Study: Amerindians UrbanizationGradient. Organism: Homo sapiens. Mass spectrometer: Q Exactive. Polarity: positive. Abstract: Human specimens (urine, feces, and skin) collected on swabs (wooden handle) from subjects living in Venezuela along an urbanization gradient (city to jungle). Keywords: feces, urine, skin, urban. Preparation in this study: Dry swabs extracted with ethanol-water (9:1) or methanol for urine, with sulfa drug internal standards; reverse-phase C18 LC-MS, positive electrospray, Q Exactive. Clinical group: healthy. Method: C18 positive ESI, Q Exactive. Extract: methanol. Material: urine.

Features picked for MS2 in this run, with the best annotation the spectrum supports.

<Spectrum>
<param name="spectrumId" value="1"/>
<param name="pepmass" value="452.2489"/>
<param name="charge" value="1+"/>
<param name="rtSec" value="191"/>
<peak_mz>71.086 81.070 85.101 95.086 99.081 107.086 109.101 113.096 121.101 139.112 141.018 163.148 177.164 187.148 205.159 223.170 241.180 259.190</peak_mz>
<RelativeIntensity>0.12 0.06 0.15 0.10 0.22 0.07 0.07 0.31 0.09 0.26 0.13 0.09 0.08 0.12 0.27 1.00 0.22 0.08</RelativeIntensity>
<ion>"C5H11+" "C6H9+" "C6H13+" "C7H11+" "C6H11O+" "C8H11+" "C8H13+" "C7H13O+" "C9H13+" "C9H15O+" "C6H5O4+" "C12H19+" "C13H21+" "C14H19+" "C14H21O+" "C14H23O2+" "C14H25O3+" "C14H27O4+ (C6H11NO6 lost)"</ion>
</Spectrum>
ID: C20H38NO10+; most likely C20H34O10 as [M+NH4]+. No structure assigned.

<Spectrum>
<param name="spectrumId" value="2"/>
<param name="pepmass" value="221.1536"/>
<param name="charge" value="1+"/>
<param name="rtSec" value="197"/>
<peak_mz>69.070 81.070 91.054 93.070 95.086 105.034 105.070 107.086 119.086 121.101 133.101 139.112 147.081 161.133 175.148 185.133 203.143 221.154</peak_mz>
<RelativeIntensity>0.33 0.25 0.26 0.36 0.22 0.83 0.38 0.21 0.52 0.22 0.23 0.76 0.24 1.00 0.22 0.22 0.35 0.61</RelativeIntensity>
<ion>"C5H9+ (C9H12O2 lost)" "C6H9+ (C8H12O2 lost)" "C7H7+ (C7H14O2 lost)" "C7H9+ (C7H12O2 lost)" "C7H11+ (C7H10O2 lost)" "C7H5O+ (C7H16O lost)" "C8H9+ (C6H12O2 lost)" "C8H11+ (C6H10O2 lost)" "C9H11+ (C5H10O2 lost)" "C9H13+ (C5H8O2 lost)" "C10H13+ (C4H8O2 lost)" "C9H15O+ (C5H6O lost)" "C10H11O+ (C4H10O lost)" "C12H17+ (C2H4O2 lost)" "C13H19+ (CH2O2 lost)" "C14H17+ (2 H2O lost)" "C14H19O+ (H2O lost)" "precursor"</ion>
</Spectrum>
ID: The ion is C14H21O2+.

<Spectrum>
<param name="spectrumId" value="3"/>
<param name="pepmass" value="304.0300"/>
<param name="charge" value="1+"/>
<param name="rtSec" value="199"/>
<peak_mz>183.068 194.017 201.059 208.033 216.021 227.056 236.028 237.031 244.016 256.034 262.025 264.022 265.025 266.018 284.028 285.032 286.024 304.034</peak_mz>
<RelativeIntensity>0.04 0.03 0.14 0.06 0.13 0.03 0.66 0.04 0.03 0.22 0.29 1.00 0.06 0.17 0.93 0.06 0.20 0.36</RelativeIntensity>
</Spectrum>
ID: No annotation.

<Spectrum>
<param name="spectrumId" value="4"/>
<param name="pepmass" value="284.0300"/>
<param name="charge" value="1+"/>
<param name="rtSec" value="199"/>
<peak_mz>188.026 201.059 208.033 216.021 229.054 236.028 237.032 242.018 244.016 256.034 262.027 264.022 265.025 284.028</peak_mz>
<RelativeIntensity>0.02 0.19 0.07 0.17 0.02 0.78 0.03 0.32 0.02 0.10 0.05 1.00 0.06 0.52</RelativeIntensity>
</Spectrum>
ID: No confident match or formula.

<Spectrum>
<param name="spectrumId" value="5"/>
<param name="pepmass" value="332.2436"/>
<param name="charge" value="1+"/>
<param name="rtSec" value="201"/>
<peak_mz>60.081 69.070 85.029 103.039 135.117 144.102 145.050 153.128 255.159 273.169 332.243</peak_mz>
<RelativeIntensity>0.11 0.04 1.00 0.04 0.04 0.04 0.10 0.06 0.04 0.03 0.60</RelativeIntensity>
<ion>"C3H10N+" "" "C4H5O2+" "C4H7O3+" "C10H15+ (C7H19NO5 lost)" "" "C6H9O4+ (C11H25NO lost)" "C10H17O+ (C7H17NO4 lost)" "C14H23O4+ (C3H11NO lost)" "" "precursor"</ion>
</Spectrum>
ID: [M+H]+ of CAR 10:0;O, C17H33NO5 (rule-based lipid annotation). Only the carbons, unsaturation and extra oxygens of the chain are known.

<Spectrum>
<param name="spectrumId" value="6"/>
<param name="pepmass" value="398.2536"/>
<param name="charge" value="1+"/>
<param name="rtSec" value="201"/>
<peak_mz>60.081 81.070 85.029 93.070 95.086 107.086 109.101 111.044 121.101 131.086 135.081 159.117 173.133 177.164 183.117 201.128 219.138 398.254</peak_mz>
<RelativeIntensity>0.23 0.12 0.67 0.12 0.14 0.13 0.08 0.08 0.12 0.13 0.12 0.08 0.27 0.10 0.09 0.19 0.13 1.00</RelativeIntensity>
<ion>"C3H10N+" "C6H9+" "C4H5O2+" "C7H9+" "C7H11+" "C8H11+" "C8H13+" "C6H7O2+" "C9H13+" "C10H11+" "C9H11O+" "C12H15+" "C13H17+" "C13H21+" "C14H15+" "C14H17O+ (C7H19NO5 lost)" "C14H19O2+ (C7H17NO4 lost)" "precursor"</ion>
</Spectrum>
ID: Lipid: CAR 14:3;O2 (C21H35NO6, [M+H]+). Only the carbons, unsaturation and extra oxygens of the chain are known.

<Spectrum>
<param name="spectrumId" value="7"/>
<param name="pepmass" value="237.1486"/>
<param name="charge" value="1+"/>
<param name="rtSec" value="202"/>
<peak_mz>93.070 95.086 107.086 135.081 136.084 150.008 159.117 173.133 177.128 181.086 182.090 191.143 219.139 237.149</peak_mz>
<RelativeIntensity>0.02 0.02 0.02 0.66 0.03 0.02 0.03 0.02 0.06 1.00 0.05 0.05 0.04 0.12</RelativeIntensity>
<ion>"" "" "" "C9H11O+ (C5H10O2 lost)" "" "" "" "" "C12H17O+ (C2H4O2 lost)" "C10H13O3+ (C4H8 lost)" "" "C13H19O+ (CH2O2 lost)" "" "precursor"</ion>
</Spectrum>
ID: The ion is C14H21O3+.

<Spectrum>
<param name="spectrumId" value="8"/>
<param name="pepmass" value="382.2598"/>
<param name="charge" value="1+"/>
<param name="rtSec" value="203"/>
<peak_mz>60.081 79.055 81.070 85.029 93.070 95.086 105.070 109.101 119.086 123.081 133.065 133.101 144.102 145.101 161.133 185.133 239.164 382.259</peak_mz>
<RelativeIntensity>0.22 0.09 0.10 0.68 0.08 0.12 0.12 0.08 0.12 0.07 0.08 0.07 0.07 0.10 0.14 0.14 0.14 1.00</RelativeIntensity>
<ion>"C3H10N+" "C6H7+" "C6H9+" "C4H5O2+" "C7H9+" "C7H11+" "C8H9+" "C8H13+" "C9H11+" "C8H11O+" "C9H9O+" "C10H13+" "C7H14NO2+" "C11H13+" "C12H17+" "C14H17+ (C7H19NO5 lost)" "C14H23O3+ (C7H13NO2 lost)" "precursor"</ion>
</Spectrum>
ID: Lipid: CAR 14:3;O (C21H35NO5, [M+H]+). The places of the oxygens and of any double bond are not determined.

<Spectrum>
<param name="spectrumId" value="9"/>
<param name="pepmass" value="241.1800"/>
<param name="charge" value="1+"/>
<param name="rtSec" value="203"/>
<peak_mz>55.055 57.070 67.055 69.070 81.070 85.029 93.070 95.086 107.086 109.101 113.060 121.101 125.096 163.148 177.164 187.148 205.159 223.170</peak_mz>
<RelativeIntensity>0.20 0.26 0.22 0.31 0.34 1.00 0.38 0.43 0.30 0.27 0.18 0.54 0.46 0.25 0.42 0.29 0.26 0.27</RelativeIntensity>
<ion>"C4H7+ (C10H18O3 lost)" "C4H9+ (C10H16O3 lost)" "C5H7+ (C9H18O3 lost)" "C5H9+ (C9H16O3 lost)" "C6H9+ (C8H16O3 lost)" "C4H5O2+ (C10H20O lost)" "C7H9+ (C7H16O3 lost)" "C7H11+ (C7H14O3 lost)" "C8H11+ (C6H14O3 lost)" "C8H13+ (C6H12O3 lost)" "C6H9O2+ (C8H16O lost)" "C9H13+ (C5H12O3 lost)" "C8H13O+ (C6H12O2 lost)" "C12H19+ (C2H6O3 lost)" "C13H21+ (CH2O2 + H2O lost)" "C14H19+ (3 H2O lost)" "C14H21O+ (2 H2O lost)" "C14H23O2+ (H2O lost)"</ion>
</Spectrum>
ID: The ion is C14H25O3+.

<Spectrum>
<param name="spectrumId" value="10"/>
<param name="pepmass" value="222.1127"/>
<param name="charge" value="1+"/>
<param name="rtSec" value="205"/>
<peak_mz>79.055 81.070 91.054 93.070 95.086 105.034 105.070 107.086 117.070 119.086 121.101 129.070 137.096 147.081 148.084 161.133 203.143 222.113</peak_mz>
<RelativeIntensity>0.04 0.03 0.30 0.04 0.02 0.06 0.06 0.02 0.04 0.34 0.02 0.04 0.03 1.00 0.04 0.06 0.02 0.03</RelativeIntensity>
<ion>"" "" "C7H7+ (C5H9NO3 lost)" "" "" "C7H5O+ (C5H11NO2 lost)" "C8H9+ (C4H7NO3 lost)" "" "C9H9+ (C3H7NO3 lost)" "C9H11+ (C3H5NO3 lost)" "" "C10H9+ (C2H7NO3 lost)" "" "C10H11O+ (C2H5NO2 lost)" "" "" "" "precursor"</ion>
</Spectrum>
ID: The ion is C12H16NO3+. Likely class: Carboxylic acids and derivatives.

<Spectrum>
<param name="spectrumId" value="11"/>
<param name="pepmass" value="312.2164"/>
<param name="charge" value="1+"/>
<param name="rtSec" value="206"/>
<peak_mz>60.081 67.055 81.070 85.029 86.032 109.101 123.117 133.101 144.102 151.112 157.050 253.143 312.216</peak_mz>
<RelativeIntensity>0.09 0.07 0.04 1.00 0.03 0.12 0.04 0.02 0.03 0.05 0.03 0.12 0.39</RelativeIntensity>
<ion>"C3H10N+" "C5H7+" "" "C4H5O2+" "" "C8H13+" "C9H15+ (C8H15NO4 lost)" "" "" "C10H15O+ (C7H15NO3 lost)" "" "C14H21O4+ (C3H9N lost)" "precursor"</ion>
</Spectrum>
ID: [M+H]+ of CAR 10:2, C17H29NO4 (rule-based lipid annotation).

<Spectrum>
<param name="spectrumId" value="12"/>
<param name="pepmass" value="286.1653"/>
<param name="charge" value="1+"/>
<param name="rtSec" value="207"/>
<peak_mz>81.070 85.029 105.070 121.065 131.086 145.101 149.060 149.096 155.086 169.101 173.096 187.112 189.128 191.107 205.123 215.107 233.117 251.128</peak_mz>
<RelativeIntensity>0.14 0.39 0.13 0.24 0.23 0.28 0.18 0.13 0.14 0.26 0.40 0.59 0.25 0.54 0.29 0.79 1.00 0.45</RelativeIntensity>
<ion>"C6H9+" "C4H5O2+" "C8H9+ (C6H15NO5 lost)" "C8H9O+ (C6H15NO4 lost)" "C10H11+ (C4H13NO5 lost)" "C11H13+ (C3H11NO5 lost)" "C9H9O2+ (C5H15NO3 lost)" "C10H13O+ (C4H11NO4 lost)" "C12H11+ (C2H13NO5 lost)" "C13H13+ (CH11NO5 lost)" "C12H13O+ (C2H11NO4 lost)" "C13H15O+ (CH9NO4 lost)" "C13H17O+ (CH7NO4 lost)" "C12H15O2+ (C2H9NO3 lost)" "C13H17O2+ (CH7NO3 lost)" "C14H15O2+ (H9NO3 lost)" "C14H17O3+ (2 H2O + NH3 lost)" "C14H19O4+ (H2O + NH3 lost)"</ion>
</Spectrum>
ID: C14H24NO5+; most likely C14H20O5 as [M+NH4]+. No structure assigned.
